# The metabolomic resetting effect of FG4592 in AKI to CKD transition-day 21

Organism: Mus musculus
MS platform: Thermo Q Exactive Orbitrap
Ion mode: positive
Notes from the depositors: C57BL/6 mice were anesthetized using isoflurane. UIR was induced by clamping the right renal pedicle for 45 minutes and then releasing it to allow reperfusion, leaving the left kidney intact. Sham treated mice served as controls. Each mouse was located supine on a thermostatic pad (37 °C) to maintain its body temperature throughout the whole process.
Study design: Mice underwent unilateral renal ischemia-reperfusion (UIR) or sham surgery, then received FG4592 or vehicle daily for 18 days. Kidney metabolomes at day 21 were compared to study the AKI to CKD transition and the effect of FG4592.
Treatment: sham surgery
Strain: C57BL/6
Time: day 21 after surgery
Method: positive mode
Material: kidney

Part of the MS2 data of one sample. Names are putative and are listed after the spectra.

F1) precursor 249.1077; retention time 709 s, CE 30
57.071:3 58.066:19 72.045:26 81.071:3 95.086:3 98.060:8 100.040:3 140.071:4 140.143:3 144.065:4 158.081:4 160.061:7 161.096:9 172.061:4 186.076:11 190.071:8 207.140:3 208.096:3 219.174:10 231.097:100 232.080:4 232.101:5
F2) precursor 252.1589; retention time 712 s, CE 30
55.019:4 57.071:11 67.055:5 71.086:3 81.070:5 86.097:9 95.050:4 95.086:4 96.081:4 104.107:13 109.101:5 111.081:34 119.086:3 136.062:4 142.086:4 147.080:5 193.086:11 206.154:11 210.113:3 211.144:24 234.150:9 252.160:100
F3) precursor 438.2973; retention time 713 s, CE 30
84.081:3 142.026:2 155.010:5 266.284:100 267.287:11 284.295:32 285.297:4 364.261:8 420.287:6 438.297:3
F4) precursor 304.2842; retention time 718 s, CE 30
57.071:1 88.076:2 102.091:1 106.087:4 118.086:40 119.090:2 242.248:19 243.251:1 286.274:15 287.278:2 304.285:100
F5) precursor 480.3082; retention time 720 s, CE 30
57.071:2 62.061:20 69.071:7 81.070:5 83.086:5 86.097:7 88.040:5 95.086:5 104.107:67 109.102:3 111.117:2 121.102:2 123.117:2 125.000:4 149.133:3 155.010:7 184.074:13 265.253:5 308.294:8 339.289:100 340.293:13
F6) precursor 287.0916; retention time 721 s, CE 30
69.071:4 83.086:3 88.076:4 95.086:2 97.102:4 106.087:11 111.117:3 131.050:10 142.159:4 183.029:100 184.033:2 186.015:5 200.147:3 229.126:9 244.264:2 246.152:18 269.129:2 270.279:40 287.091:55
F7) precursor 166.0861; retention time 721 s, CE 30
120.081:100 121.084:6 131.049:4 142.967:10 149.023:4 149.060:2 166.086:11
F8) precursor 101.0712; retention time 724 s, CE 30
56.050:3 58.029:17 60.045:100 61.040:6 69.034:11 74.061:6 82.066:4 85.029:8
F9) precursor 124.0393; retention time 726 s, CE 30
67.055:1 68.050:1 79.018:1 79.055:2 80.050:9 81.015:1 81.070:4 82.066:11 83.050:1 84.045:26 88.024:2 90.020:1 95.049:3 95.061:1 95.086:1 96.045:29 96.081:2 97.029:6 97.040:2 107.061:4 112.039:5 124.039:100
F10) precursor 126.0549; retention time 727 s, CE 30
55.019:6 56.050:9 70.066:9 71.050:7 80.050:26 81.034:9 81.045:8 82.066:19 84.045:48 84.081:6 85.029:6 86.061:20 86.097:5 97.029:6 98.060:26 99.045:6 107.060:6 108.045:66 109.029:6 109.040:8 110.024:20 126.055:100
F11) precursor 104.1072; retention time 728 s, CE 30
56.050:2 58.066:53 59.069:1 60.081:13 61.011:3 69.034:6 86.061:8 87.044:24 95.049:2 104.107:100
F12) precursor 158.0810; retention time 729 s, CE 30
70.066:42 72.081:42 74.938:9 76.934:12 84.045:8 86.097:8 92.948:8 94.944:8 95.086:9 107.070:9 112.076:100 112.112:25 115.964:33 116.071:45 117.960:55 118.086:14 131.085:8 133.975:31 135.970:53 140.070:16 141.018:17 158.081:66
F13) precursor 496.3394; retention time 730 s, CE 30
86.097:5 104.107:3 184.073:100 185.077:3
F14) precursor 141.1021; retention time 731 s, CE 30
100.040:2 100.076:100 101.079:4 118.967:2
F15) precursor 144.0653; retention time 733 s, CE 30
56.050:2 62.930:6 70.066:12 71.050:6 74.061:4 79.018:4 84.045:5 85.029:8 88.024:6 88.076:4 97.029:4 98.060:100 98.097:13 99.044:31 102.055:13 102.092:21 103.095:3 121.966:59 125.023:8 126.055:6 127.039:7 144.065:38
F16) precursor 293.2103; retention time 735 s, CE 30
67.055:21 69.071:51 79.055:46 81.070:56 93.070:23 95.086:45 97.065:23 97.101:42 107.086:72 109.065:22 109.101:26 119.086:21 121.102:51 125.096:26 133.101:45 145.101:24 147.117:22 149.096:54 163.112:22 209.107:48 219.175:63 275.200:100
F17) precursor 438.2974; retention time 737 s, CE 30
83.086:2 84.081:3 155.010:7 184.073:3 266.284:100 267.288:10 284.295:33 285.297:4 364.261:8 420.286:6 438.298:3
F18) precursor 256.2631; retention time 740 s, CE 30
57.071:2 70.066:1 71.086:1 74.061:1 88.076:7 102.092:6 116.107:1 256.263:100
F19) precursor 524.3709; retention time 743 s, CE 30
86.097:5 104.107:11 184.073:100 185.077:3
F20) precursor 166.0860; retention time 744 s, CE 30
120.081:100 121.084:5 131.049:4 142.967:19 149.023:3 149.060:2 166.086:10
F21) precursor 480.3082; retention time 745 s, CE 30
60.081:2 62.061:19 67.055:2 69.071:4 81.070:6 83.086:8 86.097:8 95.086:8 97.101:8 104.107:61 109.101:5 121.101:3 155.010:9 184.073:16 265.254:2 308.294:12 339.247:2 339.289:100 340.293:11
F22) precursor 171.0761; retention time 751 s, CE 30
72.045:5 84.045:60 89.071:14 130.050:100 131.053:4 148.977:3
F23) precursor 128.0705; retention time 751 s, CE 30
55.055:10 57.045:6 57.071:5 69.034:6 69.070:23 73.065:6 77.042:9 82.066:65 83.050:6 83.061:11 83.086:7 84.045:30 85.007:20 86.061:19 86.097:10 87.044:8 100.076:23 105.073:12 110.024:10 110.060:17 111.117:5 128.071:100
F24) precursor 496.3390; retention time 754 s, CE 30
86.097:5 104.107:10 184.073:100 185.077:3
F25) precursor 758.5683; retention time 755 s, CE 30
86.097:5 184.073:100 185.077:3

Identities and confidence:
F1 (249.1077): C9H17N2O6+; most likely C9H16N2O6 as [M+H]+. No structure assigned.
Annotated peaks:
  231.097 C9H15N2O5+ loss of H2O
  190.071 C7H12NO5+ loss of C2H5NO
  186.076 C8H12NO4+ loss of CH5NO2
  172.061 C7H10NO4+ loss of C2H7NO2
  160.061 C6H10NO4+ loss of C3H7NO2
  158.081 C7H12NO3+ loss of C2H5NO3
  98.060 C5H8NO+
  72.045 C3H6NO+
  58.066 C3H8N+
F2 (252.1589): Composition C14H22NO3+; not identified further.
Annotated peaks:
  252.160 C14H22NO3+ (precursor)
  234.150 C14H20NO2+ loss of H2O
  210.113 C11H16NO3+ loss of C3H6
  206.154 C13H20NO+ loss of CH2O2
  193.086 C11H13O3+ loss of C3H9N
  147.080 C10H11O+
  142.086 C7H12NO2+
  119.086 C9H11+
  111.081 C7H11O+
  109.101 C8H13+
  104.107 C5H14NO+
  96.081 C6H10N+
  95.086 C7H11+
  95.050 C6H7O+
  86.097 C5H12N+
  81.070 C6H9+
  71.086 C5H11+
  67.055 C5H7+
  57.071 C4H9+
  55.019 C3H3O+
F3 (438.2973): LPE O-16:1, C21H44NO6P, [M+H]+ (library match). Double-bond position and branching are not determined.
Annotated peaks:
  438.297 C21H45NO6P+ (precursor)
  420.287 C21H43NO5P+ loss of H2O
  364.261 C18H39NO4P+ loss of C3H6O2
  284.295 C18H38NO+
  266.284 C18H36N+
  155.010 C3H8O5P+
  142.026 C2H9NO4P+
  84.081 C5H10N+
F4 (304.2842): C17H38NO3+; most likely C17H37NO3 as [M+H]+. No structure assigned.
Structure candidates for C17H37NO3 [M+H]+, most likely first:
  CCCCCCCCCCC(O)CCN(CCO)CCO (in silico) (0.15)
  CCCCCCCCCCCC(O)CN(CCO)CCO (in silico) (0.07)
  something else (0.78)
Annotated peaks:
  304.285 C17H38NO3+ (precursor)
  286.274 C17H36NO2+ loss of H2O
  242.248 C15H32NO+ loss of C2H6O2
  118.086 C5H12NO2+
  106.087 C4H12NO2+
  88.076 C4H10NO+
F5 (480.3082): Composition C23H47NO7P+; not identified further.
Annotated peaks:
  339.289 C21H39O3+
  308.294 C20H38NO+
  265.253 C18H33O+
  184.074 C5H15NO4P+
  155.010 C3H8O5P+
  125.000 C2H6O4P+
  104.107 C5H14NO+
  95.086 C7H11+
  88.040 C3H6NO2+
  86.097 C5H12N+
  83.086 C6H11+
  81.070 C6H9+
  69.071 C5H9+
  62.061 C2H8NO+
F6 (287.0916): C16H15O5+; most likely C16H14O5 as [M+H]+. No structure assigned.
Annotated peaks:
  287.091 C16H15O5+ (precursor)
  183.029 C8H7O5+
  131.050 C9H7O+
F7 (166.0861): Composition C9H12NO2+; not identified further. Likely class: Carboxylic acids and derivatives.
Annotated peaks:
  166.086 C9H12NO2+ (precursor)
  120.081 C8H10N+ loss of CH2O2
F8 (101.0712): Composition C4H9N2O+; not identified further.
Annotated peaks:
  74.061 C3H8NO+ loss of HCN
  60.045 C2H6NO+ loss of C2H3N
  58.029 C2H4NO+ loss of C2H5N
F9 (124.0393): Composition C6H6NO2+; not identified further.
Structure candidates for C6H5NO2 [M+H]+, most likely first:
  nicotinic acid, O=C(O)c1cccnc1 (0.30)
  something else (0.70)
Annotated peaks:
  124.039 C6H6NO2+ (precursor)
  97.029 C5H5O2+ loss of HCN
  96.045 C5H6NO+ loss of CO
  80.050 C5H6N+ loss of CO2
  79.018 C5H3O+ loss of CH3NO
  68.050 C4H6N+ loss of C2O2
F10 (126.0549): Composition C6H8NO2+; not identified further.
Annotated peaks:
  126.055 C6H8NO2+ (precursor)
  110.024 C5H4NO2+ loss of CH4
  109.029 C6H5O2+ loss of NH3
  108.045 C6H6NO+ loss of H2O
  99.045 C5H7O2+ loss of HCN
  98.060 C5H8NO+ loss of CO
  97.029 C5H5O2+ loss of CH3N
  85.029 C4H5O2+ loss of C2H3N
  84.045 C4H6NO+ loss of C2H2O
  82.066 C5H8N+ loss of CO2
  81.034 C5H5O+ loss of CH3NO
  80.050 C5H6N+ loss of CH2O2
  71.050 C4H7O+ loss of C2HNO
  70.066 C4H8N+ loss of C2O2
  56.050 C3H6N+ loss of C3H2O2
  55.019 C3H3O+ loss of C3H5NO
F11 (104.1072): Choline, C[N+](C)(C)CCO; C5H14NO, [M]+. No standard was run. Likely class: Organonitrogen compounds.
Structure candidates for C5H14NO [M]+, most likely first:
  Choline, C[N+](C)(C)CCO (0.96)
  something else (0.04)
Annotated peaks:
  104.107 C5H14NO+ (precursor)
  60.081 C3H10N+ protonated trimethylamine
  58.066 C3H8N+ dimethyliminium
F12 (158.0810): Composition C7H12NO3+; not identified further.
Structure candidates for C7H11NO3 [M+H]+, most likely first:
  N-acetylproline, CC(=O)N1CCCC1C(=O)O (0.16)
  something else (0.84)
Annotated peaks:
  158.081 C7H12NO3+ (precursor)
  140.070 C7H10NO2+ loss of H2O
  116.071 C5H10NO2+ loss of C2H2O
  112.076 C6H10NO+ loss of CH2O2
  86.097 C5H12N+ loss of C2O3
  84.045 C4H6NO+ loss of C3H6O2
  72.081 C4H10N+ loss of C3H2O3
  70.066 C4H8N+ loss of C3H4O3
F13 (496.3394): lysophosphatidylcholine; LPC 16:0; C24H50NO7P; [M+H]+.
Annotated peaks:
  184.073 C5H15NO4P+
  86.097 C5H12N+
F14 (141.1021): Composition C7H13N2O+; not identified further.
Annotated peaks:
  100.076 C5H10NO+ loss of C2H3N
F15 (144.0653): Composition C6H10NO3+; not identified further.
Annotated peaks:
  144.065 C6H10NO3+ (precursor)
  127.039 C6H7O3+ loss of NH3
  126.055 C6H8NO2+ loss of H2O
  102.055 C4H8NO2+ loss of C2H2O
  99.044 C5H7O2+ loss of CH3NO
  98.060 C5H8NO+ loss of CH2O2
  85.029 C4H5O2+ loss of C2H5NO
  84.045 C4H6NO+ loss of C2H4O2
  74.061 C3H8NO+ loss of C3H2O2
  71.050 C4H7O+ loss of C2H3NO2
  70.066 C4H8N+ loss of C2H2O3
F16 (293.2103): Composition C18H29O3+; not identified further.
Annotated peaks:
  275.200 C18H27O2+ loss of H2O
  219.175 C15H23O+ loss of C3H6O2
  163.112 C11H15O+
  149.096 C10H13O+
  147.117 C11H15+
  145.101 C11H13+
  133.101 C10H13+
  125.096 C8H13O+
  121.102 C9H13+
  119.086 C9H11+
  109.101 C8H13+
  109.065 C7H9O+
  107.086 C8H11+
  97.101 C7H13+
  97.065 C6H9O+
  95.086 C7H11+
  93.070 C7H9+
  81.070 C6H9+
  79.055 C6H7+
  69.071 C5H9+
  67.055 C5H7+
F17 (438.2974): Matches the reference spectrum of LPE O-16:1: C21H44NO6P, ion [M+H]+.
Annotated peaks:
  438.298 C21H45NO6P+ (precursor)
  364.261 C18H39NO4P+ loss of C3H6O2
  284.295 C18H38NO+
  266.284 C18H36N+
  155.010 C3H8O5P+
  84.081 C5H10N+
  83.086 C6H11+
F18 (256.2631): C16H33NO, [M+H]+: Palmitamide or an isomer (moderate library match). CCCCCCCCCCCCCCCC(N)=O Lipid shorthand: FA 16:0 amide. Chain isomers are possible.
Annotated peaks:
  256.263 C16H34NO+ (precursor)
  116.107 C6H14NO+
  102.092 C5H12NO+
  88.076 C4H10NO+
  74.061 C3H8NO+
  71.086 C5H11+
  57.071 C4H9+
F19 (524.3709): Lipid: LPC 18:0 (C26H54NO7P, [M+H]+).
Annotated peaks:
  184.073 C5H15NO4P+
  104.107 C5H14NO+
  86.097 C5H12N+
F20 (166.0860): Composition C9H12NO2+; not identified further. Likely class: Carboxylic acids and derivatives.
Annotated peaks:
  166.086 C9H12NO2+ (precursor)
  120.081 C8H10N+ loss of CH2O2
F21 (480.3082): Composition C23H47NO7P+; not identified further.
Annotated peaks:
  339.289 C21H39O3+
  308.294 C20H38NO+
  184.073 C5H15NO4P+
  155.010 C3H8O5P+
  109.101 C8H13+
  104.107 C5H14NO+
  97.101 C7H13+
  95.086 C7H11+
  86.097 C5H12N+
  83.086 C6H11+
  81.070 C6H9+
  69.071 C5H9+
  62.061 C2H8NO+
F22 (171.0761): Composition C7H11N2O3+; not identified further.
Annotated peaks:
  130.050 C5H8NO3+ loss of C2H3N
  89.071 C3H9N2O+ loss of C4H2O2
  84.045 C4H6NO+ loss of C3H5NO2
  72.045 C3H6NO+ loss of C4H5NO2
F23 (128.0705): Ion formula probably C6H10NO2+.
Annotated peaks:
  128.071 C6H10NO2+ (precursor)
  110.060 C6H8NO+ loss of H2O
  100.076 C5H10NO+ loss of CO
  87.044 C4H7O2+ loss of C2H3N
  86.061 C4H8NO+ loss of C2H2O
  84.045 C4H6NO+ loss of C2H4O
  83.050 C5H7O+ loss of CH3NO
  82.066 C5H8N+ loss of CH2O2
  73.065 C4H9O+ loss of C2HNO
  69.070 C5H9+ loss of CHNO2
  69.034 C4H5O+ loss of C2H5NO
  57.071 C4H9+ loss of C2HNO2
  55.055 C4H7+ loss of C2H3NO2
F24 (496.3390): Lipid: LPC 16:0 (C24H50NO7P, [M+H]+).
Annotated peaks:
  184.073 C5H15NO4P+
  104.107 C5H14NO+
  86.097 C5H12N+
F25 (758.5683): Fragments are those of a phosphatidylcholine. Mass fits PC 34:2, C42H80NO8P, as [M+H]+.
Annotated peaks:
  184.073 C5H15NO4P+
  86.097 C5H12N+
